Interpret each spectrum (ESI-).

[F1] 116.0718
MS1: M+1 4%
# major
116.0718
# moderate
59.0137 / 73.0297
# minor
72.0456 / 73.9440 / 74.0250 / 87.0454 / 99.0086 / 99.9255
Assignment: Assigned ions: 87.0454 C4H7O2-, 74.0250 C2H4NO2-, 73.0297 C3H5O2-, 59.0137 C2H3O2-. The ion is C5H10NO2-. Class: Carboxylic acids and derivatives. Estimated probability 1.00. It comes off at 6.7 min. Collision energy 40.

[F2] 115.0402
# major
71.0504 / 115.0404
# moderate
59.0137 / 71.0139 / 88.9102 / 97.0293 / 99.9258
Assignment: The ion is C5H7O3-. Estimated probability 1.00. It comes off at 6.8 min. Collision energy 40.

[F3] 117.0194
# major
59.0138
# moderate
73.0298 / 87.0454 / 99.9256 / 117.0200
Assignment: The ion is C4H5O4-. Estimated probability 1.00. It comes off at 6.8 min. Collision energy 40.

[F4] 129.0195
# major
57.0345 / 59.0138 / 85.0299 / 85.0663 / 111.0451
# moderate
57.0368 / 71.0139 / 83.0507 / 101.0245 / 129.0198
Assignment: Ion C5H5O4-, likely [M-H]- of C5H6O4; structure open. Estimated probability 0.96. It comes off at 6.8 min. Collision energy 40.
Possible structures for C5H6O4 [M-H]- (probability): Itaconic acid, C=C(CC(=O)O)C(=O)O, p=46%; Acetylpyruvic acid, CC(=O)CC(=O)C(=O)O, p=9%; 3-hydroxy-3-methyloxolane-2,5-dione, CC1(O)CC(=O)OC1=O, p=4%; O=C1CCC(C(=O)O)O1, p=4%; other, p=37%

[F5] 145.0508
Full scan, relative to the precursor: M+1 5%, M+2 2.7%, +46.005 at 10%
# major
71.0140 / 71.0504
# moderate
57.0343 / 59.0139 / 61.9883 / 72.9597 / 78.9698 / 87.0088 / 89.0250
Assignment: The ion is C6H9O4-. Estimated probability 1.00. It comes off at 6.7 min. Collision energy 40.

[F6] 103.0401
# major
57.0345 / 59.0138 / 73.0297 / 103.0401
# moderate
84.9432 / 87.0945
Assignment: The ion is C4H7O3-. Estimated probability 1.00. It comes off at 6.8 min. Collision energy 40.

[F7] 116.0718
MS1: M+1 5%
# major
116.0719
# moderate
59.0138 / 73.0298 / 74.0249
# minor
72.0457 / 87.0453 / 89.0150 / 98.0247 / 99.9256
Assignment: Fragment formulas: 87.0453 C4H7O2-, 74.0249 C2H4NO2-, 73.0298 C3H5O2-, 72.0457 C3H6NO-, 59.0138 C2H3O2-. The ion is C5H10NO2-. Class: Carboxylic acids and derivatives. Estimated probability 1.00. It comes off at 6.9 min. Collision energy 40.

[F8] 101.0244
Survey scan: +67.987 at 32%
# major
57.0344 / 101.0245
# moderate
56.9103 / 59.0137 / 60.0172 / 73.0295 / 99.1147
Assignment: Fragments: 73.0295 C3H5O2-, 59.0137 C2H3O2-, 57.0344 C3H5O-. The ion is C4H5O3-. Estimated probability 1.00. It comes off at 6.6 min. Collision energy 40.

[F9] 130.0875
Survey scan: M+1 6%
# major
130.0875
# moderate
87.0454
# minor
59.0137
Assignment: Peaks explained: 87.0454 C4H7O2-, 59.0137 C2H3O2-. The ion is C6H12NO2-. Estimated probability 0.99. It comes off at 6.8 min. Collision energy 40.

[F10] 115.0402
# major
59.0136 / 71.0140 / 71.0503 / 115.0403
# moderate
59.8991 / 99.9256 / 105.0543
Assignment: The ion is C5H7O3-. Estimated probability 1.00. It comes off at 6.6 min. Collision energy 40.

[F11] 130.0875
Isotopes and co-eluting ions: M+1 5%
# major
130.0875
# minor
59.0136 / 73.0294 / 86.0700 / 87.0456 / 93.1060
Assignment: Assigned ions: 73.0294 C3H5O2-, 59.0136 C2H3O2-. The ion is C6H12NO2-. Estimated probability 0.99. It comes off at 6.6 min. Collision energy 40.

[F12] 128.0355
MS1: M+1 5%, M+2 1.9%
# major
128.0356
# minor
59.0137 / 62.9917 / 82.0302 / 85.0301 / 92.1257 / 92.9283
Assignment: Main product ions: 85.0301 C4H5O2-, 82.0302 C4H4NO-, 59.0137 C2H3O2-. The ion is C5H6NO3-. Estimated probability 0.98. It comes off at 6.9 min. Collision energy 40.

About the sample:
Organism or sample type: Mus musculus
Mass spectrometer: Thermo Q Exactive Plus Orbitrap
Treatment: untreated
Genotype: ApoE knockout
Material: bone marrow-derived macrophages
Sample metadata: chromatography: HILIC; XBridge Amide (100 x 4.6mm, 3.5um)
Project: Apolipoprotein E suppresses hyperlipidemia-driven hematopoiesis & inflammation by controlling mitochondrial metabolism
